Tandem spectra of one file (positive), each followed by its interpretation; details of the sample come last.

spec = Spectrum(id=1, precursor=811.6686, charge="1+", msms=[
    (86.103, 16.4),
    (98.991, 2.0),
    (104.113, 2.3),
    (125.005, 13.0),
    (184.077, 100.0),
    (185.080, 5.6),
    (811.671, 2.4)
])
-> C47H92N2O6P+; most likely C47H91N2O6P as [M+H]+. No structure assigned. Likely class: Sphingolipids. Confidence 0.95. RT = 3.5 min.
Peak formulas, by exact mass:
184.077 C12H10NO+
811.671 precursor

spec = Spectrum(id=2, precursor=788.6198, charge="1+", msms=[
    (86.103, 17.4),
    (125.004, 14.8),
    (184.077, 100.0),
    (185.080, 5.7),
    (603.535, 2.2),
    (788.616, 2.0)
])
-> C44H87NO8P+; most likely C44H86NO8P as [M+H]+. No structure assigned. Likely class: Glycerophospholipids. Confidence 0.95. RT = 3.6 min.
Peak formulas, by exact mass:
184.077 C12H10NO+
788.616 precursor

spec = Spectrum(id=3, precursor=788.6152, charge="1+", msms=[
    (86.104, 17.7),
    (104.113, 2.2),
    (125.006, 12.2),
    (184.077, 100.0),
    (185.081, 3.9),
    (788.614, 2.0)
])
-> C44H87NO8P+; most likely C44H86NO8P as [M+H]+. No structure assigned. Confidence 0.95. RT = 3.6 min.
Peak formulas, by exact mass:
184.077 C12H10NO+
788.614 precursor

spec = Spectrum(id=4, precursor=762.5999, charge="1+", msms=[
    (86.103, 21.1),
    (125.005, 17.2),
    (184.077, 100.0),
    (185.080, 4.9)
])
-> C42H85NO8P+; most likely C42H84NO8P as [M+H]+. No structure assigned. Confidence 0.97. RT = 4.3 min.
Peak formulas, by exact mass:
184.077 C12H10NO+

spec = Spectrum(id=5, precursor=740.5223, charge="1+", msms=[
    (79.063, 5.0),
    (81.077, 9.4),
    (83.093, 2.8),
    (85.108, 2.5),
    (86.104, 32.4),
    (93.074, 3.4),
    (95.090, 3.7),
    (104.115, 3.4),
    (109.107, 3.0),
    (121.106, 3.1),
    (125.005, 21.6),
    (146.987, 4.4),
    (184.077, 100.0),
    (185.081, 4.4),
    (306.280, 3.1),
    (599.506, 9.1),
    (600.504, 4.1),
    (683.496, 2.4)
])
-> Composition C41H75NO8P+; not identified further. Confidence 1.00. RT = 5.3 min.
Peak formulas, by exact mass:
184.077 C12H10NO+
599.506 C39H67O4+
600.504 C38H66NO4+

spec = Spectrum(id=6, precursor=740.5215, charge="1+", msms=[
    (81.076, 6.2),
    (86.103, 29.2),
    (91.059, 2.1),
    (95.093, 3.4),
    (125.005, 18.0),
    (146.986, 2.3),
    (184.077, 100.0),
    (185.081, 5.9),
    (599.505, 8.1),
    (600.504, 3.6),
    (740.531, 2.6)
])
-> Composition C41H75NO8P+; not identified further. Confidence 0.95. RT = 5.3 min.
Peak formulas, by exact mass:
184.077 C12H10NO+
599.505 C39H67O4+
740.531 precursor

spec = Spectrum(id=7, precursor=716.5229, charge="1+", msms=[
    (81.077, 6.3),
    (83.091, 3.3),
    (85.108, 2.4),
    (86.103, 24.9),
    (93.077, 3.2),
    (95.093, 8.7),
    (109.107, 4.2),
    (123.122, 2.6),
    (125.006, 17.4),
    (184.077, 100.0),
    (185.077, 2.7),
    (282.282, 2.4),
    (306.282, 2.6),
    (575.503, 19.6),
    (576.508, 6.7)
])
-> Composition C39H75NO8P+; not identified further. Confidence 1.00. RT = 5.6 min.
Peak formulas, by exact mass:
184.077 C12H10NO+
575.503 C37H67O4+

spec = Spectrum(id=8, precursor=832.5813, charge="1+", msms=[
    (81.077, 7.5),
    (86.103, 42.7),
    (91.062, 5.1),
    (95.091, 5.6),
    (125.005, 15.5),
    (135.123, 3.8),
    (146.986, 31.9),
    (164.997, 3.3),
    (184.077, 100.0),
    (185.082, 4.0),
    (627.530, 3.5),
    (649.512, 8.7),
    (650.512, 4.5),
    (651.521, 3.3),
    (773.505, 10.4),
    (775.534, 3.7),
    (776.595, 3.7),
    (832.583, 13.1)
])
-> C48H83NO8P+; most likely C48H82NO8P as [M+H]+. No structure assigned. Confidence 0.92. RT = 6.6 min.
Peak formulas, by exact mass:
184.077 C12H10NO+
832.583 precursor

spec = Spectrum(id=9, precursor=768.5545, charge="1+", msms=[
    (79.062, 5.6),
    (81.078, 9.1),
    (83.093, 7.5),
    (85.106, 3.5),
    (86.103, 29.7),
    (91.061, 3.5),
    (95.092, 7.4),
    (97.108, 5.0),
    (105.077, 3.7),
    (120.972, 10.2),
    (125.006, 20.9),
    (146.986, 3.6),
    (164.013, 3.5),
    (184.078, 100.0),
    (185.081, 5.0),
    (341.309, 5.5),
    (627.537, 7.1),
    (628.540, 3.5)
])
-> Composition C43H79NO8P+; not identified further. Likely class: Glycerophospholipids. Confidence 1.00. RT = 6.8 min.
Peak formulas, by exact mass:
184.078 C12H10NO+
627.537 C41H71O4+

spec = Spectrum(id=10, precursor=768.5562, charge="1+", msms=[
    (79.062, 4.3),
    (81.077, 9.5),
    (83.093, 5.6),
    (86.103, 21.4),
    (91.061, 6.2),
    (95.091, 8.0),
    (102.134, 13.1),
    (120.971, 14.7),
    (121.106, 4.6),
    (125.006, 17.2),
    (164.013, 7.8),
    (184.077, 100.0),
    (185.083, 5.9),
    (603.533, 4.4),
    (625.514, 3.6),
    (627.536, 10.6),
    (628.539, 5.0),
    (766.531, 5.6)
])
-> Composition C43H79NO8P+; not identified further. Confidence 0.99. RT = 7.0 min.
Peak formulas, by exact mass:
184.077 C12H10NO+
627.536 C41H71O4+

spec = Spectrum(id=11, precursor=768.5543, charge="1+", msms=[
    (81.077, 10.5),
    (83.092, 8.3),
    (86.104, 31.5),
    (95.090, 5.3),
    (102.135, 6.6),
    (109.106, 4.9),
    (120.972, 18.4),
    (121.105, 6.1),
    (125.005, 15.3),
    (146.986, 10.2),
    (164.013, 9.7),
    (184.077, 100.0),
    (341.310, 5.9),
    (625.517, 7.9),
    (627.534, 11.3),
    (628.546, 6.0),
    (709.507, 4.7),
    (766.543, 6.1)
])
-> Composition C43H79NO8P+; not identified further. Confidence 0.99. RT = 7.1 min.
Peak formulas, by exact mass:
184.077 C12H10NO+
627.534 C41H71O4+
628.546 C37H75NO4P+

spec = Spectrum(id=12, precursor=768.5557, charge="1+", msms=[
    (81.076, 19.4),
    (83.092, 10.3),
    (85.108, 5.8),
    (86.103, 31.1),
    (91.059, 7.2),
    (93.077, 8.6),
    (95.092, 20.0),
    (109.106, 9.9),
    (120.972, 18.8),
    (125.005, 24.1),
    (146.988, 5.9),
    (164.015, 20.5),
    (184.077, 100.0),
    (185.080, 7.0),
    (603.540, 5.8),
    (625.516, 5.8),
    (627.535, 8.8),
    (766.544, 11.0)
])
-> Composition C43H79NO8P+; not identified further. Likely class: Glycerophospholipids. Confidence 0.99. RT = 7.3 min.
Peak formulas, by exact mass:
184.077 C12H10NO+
603.540 C39H71O4+
627.535 C41H71O4+

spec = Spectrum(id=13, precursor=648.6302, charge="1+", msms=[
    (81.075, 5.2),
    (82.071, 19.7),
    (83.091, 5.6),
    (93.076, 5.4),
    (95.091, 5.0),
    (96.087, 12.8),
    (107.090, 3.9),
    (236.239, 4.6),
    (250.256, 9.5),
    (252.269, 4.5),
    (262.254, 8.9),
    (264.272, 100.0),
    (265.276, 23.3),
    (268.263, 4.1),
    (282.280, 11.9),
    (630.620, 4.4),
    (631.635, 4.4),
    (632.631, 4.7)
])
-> Cer 18:1;O2/24:1, C42H81NO3, [M+H]+; ceramide by its class-specific fragments. RT = 7.3 min.
Peak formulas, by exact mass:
236.239 C16H30N+
250.256 C17H32N+
252.269 C17H34N+
262.254 C18H32N+
264.272 C18H34N+
268.263 C17H34NO+
282.280 C18H36NO+
630.620 C42H80NO2+ (loss of H2O)

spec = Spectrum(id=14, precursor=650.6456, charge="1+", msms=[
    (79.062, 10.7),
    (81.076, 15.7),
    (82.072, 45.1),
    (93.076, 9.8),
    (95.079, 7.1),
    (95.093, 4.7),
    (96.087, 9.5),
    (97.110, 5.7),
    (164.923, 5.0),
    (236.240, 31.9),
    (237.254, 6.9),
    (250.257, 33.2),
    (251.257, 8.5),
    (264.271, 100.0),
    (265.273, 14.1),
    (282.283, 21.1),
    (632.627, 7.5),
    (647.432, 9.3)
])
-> Cer 42:1;O2, C42H83NO3, [M+H]+; ceramide by its class-specific fragments. RT = 7.6 min.
Peak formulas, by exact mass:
236.240 C16H30N+
264.271 C18H34N+
282.283 C18H36NO+

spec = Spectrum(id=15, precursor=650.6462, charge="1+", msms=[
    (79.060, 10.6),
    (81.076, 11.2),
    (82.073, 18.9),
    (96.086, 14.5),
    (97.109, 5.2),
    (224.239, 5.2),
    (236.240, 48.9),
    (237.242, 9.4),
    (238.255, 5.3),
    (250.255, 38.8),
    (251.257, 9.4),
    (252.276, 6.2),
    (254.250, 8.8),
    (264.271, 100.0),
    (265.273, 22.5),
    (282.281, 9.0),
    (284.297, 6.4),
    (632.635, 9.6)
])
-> Cer 42:1;O2, C42H83NO3, [M+H]+; ceramide by its class-specific fragments. RT = 7.6 min.
Peak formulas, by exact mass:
224.239 C15H30N+
236.240 C16H30N+
238.255 C16H32N+
250.255 C17H32N+
254.250 C16H32NO+
264.271 C18H34N+
282.281 C18H36NO+
284.297 C18H38NO+
632.635 C42H82NO2+ (loss of H2O)

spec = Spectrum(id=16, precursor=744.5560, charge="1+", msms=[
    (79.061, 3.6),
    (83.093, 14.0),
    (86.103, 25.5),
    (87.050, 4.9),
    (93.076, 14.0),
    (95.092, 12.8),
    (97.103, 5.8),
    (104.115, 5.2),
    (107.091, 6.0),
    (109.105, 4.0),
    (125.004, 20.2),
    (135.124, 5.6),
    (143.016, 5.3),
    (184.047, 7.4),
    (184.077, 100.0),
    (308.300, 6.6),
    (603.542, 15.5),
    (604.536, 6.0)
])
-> Composition C41H79NO8P+; not identified further. Confidence 0.95. RT = 7.8 min.
Peak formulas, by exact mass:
184.077 C12H10NO+
603.542 C39H71O4+
604.536 C38H70NO4+

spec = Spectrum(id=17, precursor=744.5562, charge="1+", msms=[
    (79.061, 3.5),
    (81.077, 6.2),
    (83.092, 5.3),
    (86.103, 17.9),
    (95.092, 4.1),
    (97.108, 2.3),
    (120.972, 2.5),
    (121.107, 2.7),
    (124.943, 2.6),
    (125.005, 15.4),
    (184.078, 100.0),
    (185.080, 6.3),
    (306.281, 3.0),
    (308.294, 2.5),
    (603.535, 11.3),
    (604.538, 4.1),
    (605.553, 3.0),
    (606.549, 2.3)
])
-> Composition C41H79NO8P+; not identified further. Confidence 0.96. RT = 8.6 min.
Peak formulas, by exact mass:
184.078 C12H10NO+
603.535 C39H71O4+

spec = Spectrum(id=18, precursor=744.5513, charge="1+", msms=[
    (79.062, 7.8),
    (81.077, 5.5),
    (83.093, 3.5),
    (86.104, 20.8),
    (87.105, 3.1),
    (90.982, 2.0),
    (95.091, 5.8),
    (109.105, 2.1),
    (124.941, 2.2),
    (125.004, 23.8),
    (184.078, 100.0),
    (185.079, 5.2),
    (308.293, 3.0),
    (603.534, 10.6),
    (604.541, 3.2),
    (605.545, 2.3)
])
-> Composition C41H79NO8P+; not identified further. Confidence 0.99. RT = 8.7 min.
Peak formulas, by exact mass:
184.078 C12H10NO+
603.534 C39H71O4+

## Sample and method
Sample origin: Mus musculus
Instrument: impact
Sample: material: ear tissue, lesion-adjacent edge or matched edge; extract: organic (dichloromethane:methanol 3:1); treatment: Leishmania major infection; time: 8 weeks post-infection
Dataset: Leishmania major ear infection Apr 2017
Tags: cutaneous leishmaniasis, ear
Accession: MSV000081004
